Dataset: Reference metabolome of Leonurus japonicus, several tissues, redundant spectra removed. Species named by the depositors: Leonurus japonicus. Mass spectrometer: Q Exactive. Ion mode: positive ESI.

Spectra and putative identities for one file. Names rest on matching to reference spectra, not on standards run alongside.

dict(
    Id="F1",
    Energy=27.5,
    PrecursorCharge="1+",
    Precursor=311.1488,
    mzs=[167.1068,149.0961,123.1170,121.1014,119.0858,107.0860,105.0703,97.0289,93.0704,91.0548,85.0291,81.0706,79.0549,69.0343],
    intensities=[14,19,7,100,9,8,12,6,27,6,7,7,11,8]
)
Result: Ion formula C16H23O6+; adduct and structure open. Confidence 1.00.
Annotated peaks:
  69.0343 C4H5O+
  79.0549 C6H7+
  81.0706 C6H9+
  85.0291 C4H5O2+
  91.0548 C7H7+
  93.0704 C7H9+
  97.0289 C5H5O2+
  105.0703 C8H9+
  107.0860 C8H11+
  119.0858 C9H11+
  121.1014 C9H13+
  123.1170 C9H15+
  149.0961 C10H13O+
  167.1068 C10H15O2+

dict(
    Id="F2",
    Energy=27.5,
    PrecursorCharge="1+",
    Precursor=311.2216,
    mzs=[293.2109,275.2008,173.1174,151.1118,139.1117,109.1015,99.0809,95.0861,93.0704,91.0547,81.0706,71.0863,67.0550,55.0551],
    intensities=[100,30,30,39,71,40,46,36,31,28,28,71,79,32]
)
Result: Ion formula C18H31O4+; adduct and structure open. Confidence 1.00.
Annotated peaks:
  55.0551 C4H7+
  67.0550 C5H7+
  71.0863 C5H11+
  81.0706 C6H9+
  91.0547 C7H7+
  93.0704 C7H9+
  95.0861 C7H11+
  99.0809 C6H11O+
  109.1015 C8H13+
  139.1117 C9H15O+
  151.1118 C10H15O+
  173.1174 C9H17O3+
  275.2008 C18H27O2+
  293.2109 C18H29O3+

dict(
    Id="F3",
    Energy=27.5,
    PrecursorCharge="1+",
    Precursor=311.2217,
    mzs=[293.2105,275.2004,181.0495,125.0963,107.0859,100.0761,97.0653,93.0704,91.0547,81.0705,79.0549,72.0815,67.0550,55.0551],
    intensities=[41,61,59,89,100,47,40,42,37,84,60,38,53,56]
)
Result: Ion formula C18H31O4+; adduct and structure open. Confidence 1.00.
Annotated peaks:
  55.0551 C4H7+
  67.0550 C5H7+
  79.0549 C6H7+
  81.0705 C6H9+
  91.0547 C7H7+
  93.0704 C7H9+
  97.0653 C6H9O+
  107.0859 C8H11+
  125.0963 C8H13O+
  275.2004 C18H27O2+

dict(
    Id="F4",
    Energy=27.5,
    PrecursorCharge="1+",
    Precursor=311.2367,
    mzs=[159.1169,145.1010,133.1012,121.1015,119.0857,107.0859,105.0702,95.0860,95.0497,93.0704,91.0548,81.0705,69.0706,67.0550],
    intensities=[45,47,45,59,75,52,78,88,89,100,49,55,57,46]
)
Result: Ion formula C22H31O+; adduct and structure open. Confidence 0.99.
Annotated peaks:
  67.0550 C5H7+
  69.0706 C5H9+
  81.0705 C6H9+
  91.0548 C7H7+
  93.0704 C7H9+
  95.0497 C6H7O+
  95.0860 C7H11+
  105.0702 C8H9+
  107.0859 C8H11+
  119.0857 C9H11+
  121.1015 C9H13+
  133.1012 C10H13+
  145.1010 C11H13+
  159.1169 C12H15+
Chance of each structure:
  0.07 Desogestrel, C#CC1(O)CCC2C3CCC4=CCCCC4C3C(=C)CC21CC as [M+H]+
  0.07 CC(C=CC=C(C)C1=CC2=C(C)CCCC2(C)CCC1)=CC=O as [M+H]+
  0.06 CC(C=CC=C(C)C1=CC2=C(CCC1)CCCC2(C)C)=CC=O as [M+H]+
  0.04 CC12Cc3cocc3CC1CCC1C2CCC2(C)C1CCC2(C)O as [M+H-H2O]+
  0.76 not listed

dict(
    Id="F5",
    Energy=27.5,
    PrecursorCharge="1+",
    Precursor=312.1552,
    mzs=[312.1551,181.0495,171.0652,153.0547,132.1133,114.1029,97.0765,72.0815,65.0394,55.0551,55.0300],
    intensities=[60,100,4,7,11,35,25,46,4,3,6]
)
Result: [M+H]+ of Leonurine (C14H21N3O5); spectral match. COc1cc(C(=O)OCCCCNC(=N)N)cc(OC)c1O.
Annotated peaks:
  55.0300 C2H3N2+
  55.0551 C4H7+
  65.0394 C5H5+
  72.0815 C4H10N+
  97.0765 C5H9N2+
  114.1029 C5H12N3+ (*CCCCNC(=N)N)
  132.1133 C5H14N3O+ (*OCCCCNC(=N)N)
  153.0547 C8H9O3+ (*c1cc(OC)c(O)c(OC)c1)
  171.0652 C8H11O4+
  181.0495 C9H9O4+ (*C(=O)c1cc(OC)c(O)c(OC)c1)
  312.1551 C14H22N3O5+ (precursor)

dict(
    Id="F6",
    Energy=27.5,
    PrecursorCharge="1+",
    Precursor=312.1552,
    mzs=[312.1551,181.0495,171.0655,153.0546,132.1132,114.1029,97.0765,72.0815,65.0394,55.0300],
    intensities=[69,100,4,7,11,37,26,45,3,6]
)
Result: Neutral formula C14H21N3O5 ([M+H]+); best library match Leonurine, SMILES COc1cc(C(=O)OCCCCNC(=N)N)cc(OC)c1O.
Annotated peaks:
  55.0300 C2H3N2+
  65.0394 C5H5+
  72.0815 C4H10N+
  97.0765 C5H9N2+
  114.1029 C5H12N3+ (*CCCCNC(=N)N)
  132.1132 C5H14N3O+ (*OCCCCNC(=N)N)
  153.0546 C8H9O3+ (*c1cc(OC)c(O)c(OC)c1)
  171.0655 C8H11O4+
  181.0495 C9H9O4+ (*C(=O)c1cc(OC)c(O)c(OC)c1)
  312.1551 C14H22N3O5+ (precursor)

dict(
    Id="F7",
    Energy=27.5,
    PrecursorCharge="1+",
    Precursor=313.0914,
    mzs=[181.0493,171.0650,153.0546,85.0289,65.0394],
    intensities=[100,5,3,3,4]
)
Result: Best ion formula, uncertain: C14H17O8+. Confidence 0.76.
Annotated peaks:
  171.0650 C8H11O4+
  181.0493 C9H9O4+

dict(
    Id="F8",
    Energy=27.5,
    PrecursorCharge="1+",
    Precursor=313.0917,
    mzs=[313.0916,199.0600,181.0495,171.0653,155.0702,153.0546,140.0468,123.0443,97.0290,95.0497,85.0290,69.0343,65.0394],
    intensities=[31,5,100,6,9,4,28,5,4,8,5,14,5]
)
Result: Best ion formula, uncertain: C14H17O8+. Confidence 0.76.
Annotated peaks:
  65.0394 C5H5+
  69.0343 C4H5O+
  85.0290 C4H5O2+
  95.0497 C6H7O+
  123.0443 C7H7O2+
  140.0468 C7H8O3+•
  153.0546 C8H9O3+
  155.0702 C8H11O3+
  171.0653 C8H11O4+
  181.0495 C9H9O4+
  199.0600 C9H11O5+
  313.0916 C14H17O8+ (precursor)

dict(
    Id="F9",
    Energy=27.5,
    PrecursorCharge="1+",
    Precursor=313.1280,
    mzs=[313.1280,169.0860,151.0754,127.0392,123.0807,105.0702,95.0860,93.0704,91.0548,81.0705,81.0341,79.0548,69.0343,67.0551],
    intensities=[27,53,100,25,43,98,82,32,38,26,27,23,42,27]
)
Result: Ion C15H21O7+, likely [M+H]+ of C15H20O7; structure open. Confidence 0.75.
Annotated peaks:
  67.0551 C5H7+
  69.0343 C4H5O+
  79.0548 C6H7+
  81.0341 C5H5O+
  81.0705 C6H9+
  91.0548 C7H7+
  93.0704 C7H9+
  95.0860 C7H11+
  105.0702 C8H9+
  123.0807 C8H11O+
  127.0392 C6H7O3+
  151.0754 C9H11O2+
  169.0860 C9H13O3+
  313.1280 C15H21O7+ (precursor)

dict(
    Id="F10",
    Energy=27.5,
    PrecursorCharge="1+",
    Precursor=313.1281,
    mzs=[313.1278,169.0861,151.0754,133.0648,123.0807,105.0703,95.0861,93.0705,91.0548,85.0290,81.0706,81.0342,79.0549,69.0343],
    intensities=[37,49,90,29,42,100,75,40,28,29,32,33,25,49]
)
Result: Ion C15H21O7+, likely [M+H]+ of C15H20O7; structure open. Confidence 0.75.
Annotated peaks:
  69.0343 C4H5O+
  79.0549 C6H7+
  81.0342 C5H5O+
  81.0706 C6H9+
  85.0290 C4H5O2+
  91.0548 C7H7+
  93.0705 C7H9+
  95.0861 C7H11+
  105.0703 C8H9+
  123.0807 C8H11O+
  133.0648 C9H9O+
  151.0754 C9H11O2+
  169.0861 C9H13O3+
  313.1278 C15H21O7+ (precursor)

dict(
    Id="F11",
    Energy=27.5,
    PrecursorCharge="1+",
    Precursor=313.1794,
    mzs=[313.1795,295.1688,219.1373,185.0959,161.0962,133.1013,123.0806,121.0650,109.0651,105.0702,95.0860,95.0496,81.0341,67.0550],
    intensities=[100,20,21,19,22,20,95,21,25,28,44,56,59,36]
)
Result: Ion formula C20H25O3+; adduct and structure open. Confidence 1.00.
Annotated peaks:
  67.0550 C5H7+
  81.0341 C5H5O+
  95.0496 C6H7O+
  95.0860 C7H11+
  105.0702 C8H9+
  109.0651 C7H9O+
  121.0650 C8H9O+
  123.0806 C8H11O+
  133.1013 C10H13+
  161.0962 C11H13O+
  185.0959 C13H13O+
  219.1373 C14H19O2+
  295.1688 C20H23O2+
  313.1795 C20H25O3+ (precursor)

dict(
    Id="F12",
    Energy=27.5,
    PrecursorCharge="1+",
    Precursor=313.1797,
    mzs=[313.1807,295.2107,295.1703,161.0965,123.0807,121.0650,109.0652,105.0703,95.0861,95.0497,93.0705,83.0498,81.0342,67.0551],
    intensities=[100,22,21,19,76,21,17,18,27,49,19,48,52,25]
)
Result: Ion formula C20H25O3+; adduct and structure open. Confidence 1.00.
Annotated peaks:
  67.0551 C5H7+
  81.0342 C5H5O+
  83.0498 C5H7O+
  93.0705 C7H9+
  95.0497 C6H7O+
  95.0861 C7H11+
  105.0703 C8H9+
  109.0652 C7H9O+
  121.0650 C8H9O+
  123.0807 C8H11O+
  161.0965 C11H13O+
  295.1703 C20H23O2+
  313.1807 C20H25O3+ (precursor)

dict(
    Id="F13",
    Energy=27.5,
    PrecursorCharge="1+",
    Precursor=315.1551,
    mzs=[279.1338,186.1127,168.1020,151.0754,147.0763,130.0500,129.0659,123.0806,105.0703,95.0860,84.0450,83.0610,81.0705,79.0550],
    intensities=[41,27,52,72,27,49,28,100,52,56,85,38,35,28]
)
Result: Ion C14H23N2O6+, likely [M+H]+ of C14H22N2O6; structure open. Likely class: Carboxylic acids and derivatives. Confidence 0.92.
Annotated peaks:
  79.0550 C6H7+
  81.0705 C6H9+
  83.0610 C4H7N2+
  84.0450 C4H6NO+
  95.0860 C7H11+
  105.0703 C8H9+
  123.0806 C8H11O+
  129.0659 C5H9N2O2+
  130.0500 C5H8NO3+
  147.0763 C5H11N2O3+
  151.0754 C9H11O2+
  168.1020 C9H14NO2+
  186.1127 C9H16NO3+
  279.1338 C14H19N2O4+

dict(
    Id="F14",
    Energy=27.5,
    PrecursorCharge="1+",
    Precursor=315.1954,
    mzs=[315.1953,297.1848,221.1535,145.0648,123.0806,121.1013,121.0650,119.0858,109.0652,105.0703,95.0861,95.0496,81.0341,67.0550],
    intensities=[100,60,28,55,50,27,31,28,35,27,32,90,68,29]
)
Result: Ion formula C20H27O3+; adduct and structure open. Confidence 1.00.
Annotated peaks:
  67.0550 C5H7+
  81.0341 C5H5O+
  95.0496 C6H7O+
  95.0861 C7H11+
  105.0703 C8H9+
  109.0652 C7H9O+
  119.0858 C9H11+
  121.0650 C8H9O+
  121.1013 C9H13+
  123.0806 C8H11O+
  145.0648 C10H9O+
  221.1535 C14H21O2+
  297.1848 C20H25O2+
  315.1953 C20H27O3+ (precursor)

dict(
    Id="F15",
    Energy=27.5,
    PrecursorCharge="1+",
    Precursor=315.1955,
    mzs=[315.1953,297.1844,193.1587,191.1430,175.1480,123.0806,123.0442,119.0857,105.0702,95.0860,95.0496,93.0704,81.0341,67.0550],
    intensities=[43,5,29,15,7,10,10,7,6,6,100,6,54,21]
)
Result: Ion formula C20H27O3+; adduct and structure open. Confidence 1.00.
Annotated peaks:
  67.0550 C5H7+
  81.0341 C5H5O+
  93.0704 C7H9+
  95.0496 C6H7O+
  95.0860 C7H11+
  105.0702 C8H9+
  119.0857 C9H11+
  123.0442 C7H7O2+
  123.0806 C8H11O+
  175.1480 C13H19+
  191.1430 C13H19O+
  193.1587 C13H21O+
  297.1844 C20H25O2+
  315.1953 C20H27O3+ (precursor)

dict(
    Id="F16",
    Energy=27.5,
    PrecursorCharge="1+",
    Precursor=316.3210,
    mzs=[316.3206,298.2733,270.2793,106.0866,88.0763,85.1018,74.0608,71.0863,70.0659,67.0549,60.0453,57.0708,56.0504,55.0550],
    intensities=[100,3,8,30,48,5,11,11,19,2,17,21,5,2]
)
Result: Ion formula C19H42NO2+; adduct and structure open. Confidence 1.00.
Annotated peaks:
  57.0708 C4H9+
  71.0863 C5H11+
  85.1018 C6H13+
  270.2793 C17H36NO+
  316.3206 C19H42NO2+ (precursor)

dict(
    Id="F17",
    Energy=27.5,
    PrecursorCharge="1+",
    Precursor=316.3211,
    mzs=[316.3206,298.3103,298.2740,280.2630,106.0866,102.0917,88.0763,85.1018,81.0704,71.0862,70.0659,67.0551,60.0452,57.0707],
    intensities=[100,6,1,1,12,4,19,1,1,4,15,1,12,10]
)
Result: Ion formula C19H42NO2+; adduct and structure open. Confidence 0.99.
Annotated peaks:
  57.0707 C4H9+
  60.0452 C2H6NO+
  67.0551 C5H7+
  70.0659 C4H8N+
  71.0862 C5H11+
  81.0704 C6H9+
  85.1018 C6H13+
  88.0763 C4H10NO+
  102.0917 C5H12NO+
  106.0866 C4H12NO2+
  298.3103 C19H40NO+
  316.3206 C19H42NO2+ (precursor)
Chance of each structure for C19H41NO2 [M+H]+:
  0.45 2-[2-hydroxyethyl(pentadecyl)amino]ethanol, CCCCCCCCCCCCCCCN(CCO)CCO
  0.55 not listed

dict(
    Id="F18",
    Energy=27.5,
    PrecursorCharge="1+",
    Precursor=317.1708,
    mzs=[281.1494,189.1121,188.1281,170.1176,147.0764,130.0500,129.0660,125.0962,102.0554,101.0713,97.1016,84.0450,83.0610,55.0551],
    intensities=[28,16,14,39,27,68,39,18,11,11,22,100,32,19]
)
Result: Ion C14H25N2O6+, likely [M+H]+ of C14H24N2O6; structure open. Confidence 0.99.
Annotated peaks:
  55.0551 C4H7+
  83.0610 C4H7N2+
  84.0450 C4H6NO+
  97.1016 C7H13+
  101.0713 C4H9N2O+
  102.0554 C4H8NO2+
  125.0962 C8H13O+
  129.0660 C5H9N2O2+
  130.0500 C5H8NO3+
  147.0764 C5H11N2O3+
  170.1176 C9H16NO2+
  188.1281 C9H18NO3+
  189.1121 C9H17O4+
  281.1494 C14H21N2O4+
Chance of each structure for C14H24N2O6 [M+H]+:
  0.20 NC(=O)CCC(NC(=O)CCCCCCCC(=O)O)C(=O)O (in silico)
  0.80 not listed

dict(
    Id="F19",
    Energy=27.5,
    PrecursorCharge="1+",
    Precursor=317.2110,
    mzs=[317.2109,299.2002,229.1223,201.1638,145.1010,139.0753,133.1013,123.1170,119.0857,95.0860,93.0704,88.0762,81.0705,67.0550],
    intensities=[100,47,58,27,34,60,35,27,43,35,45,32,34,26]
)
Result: Ion formula C20H29O3+; adduct and structure open. Confidence 1.00.
Annotated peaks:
  67.0550 C5H7+
  81.0705 C6H9+
  93.0704 C7H9+
  95.0860 C7H11+
  119.0857 C9H11+
  123.1170 C9H15+
  133.1013 C10H13+
  139.0753 C8H11O2+
  145.1010 C11H13+
  201.1638 C15H21+
  229.1223 C15H17O2+
  299.2002 C20H27O2+
  317.2109 C20H29O3+ (precursor)
Chance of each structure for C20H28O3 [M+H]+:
  0.26 hydroxyretinoate, CC(C=CC1=C(C)C(O)CCC1(C)C)=CC=CC(C)=CC(=O)O
  0.04 CC(C)c1ccc2c(c1)C(O)CC1C(C)(C(=O)O)CCCC21C
  0.70 not listed

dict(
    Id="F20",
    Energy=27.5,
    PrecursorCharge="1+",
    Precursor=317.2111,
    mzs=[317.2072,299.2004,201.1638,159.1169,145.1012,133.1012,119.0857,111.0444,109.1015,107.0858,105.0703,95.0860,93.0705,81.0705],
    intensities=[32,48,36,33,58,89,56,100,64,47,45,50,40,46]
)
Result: Ion formula C20H29O3+; adduct and structure open. Confidence 1.00.
Annotated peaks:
  81.0705 C6H9+
  93.0705 C7H9+
  95.0860 C7H11+
  105.0703 C8H9+
  107.0858 C8H11+
  109.1015 C8H13+
  111.0444 C6H7O2+
  119.0857 C9H11+
  133.1012 C10H13+
  145.1012 C11H13+
  159.1169 C12H15+
  201.1638 C15H21+
  299.2004 C20H27O2+
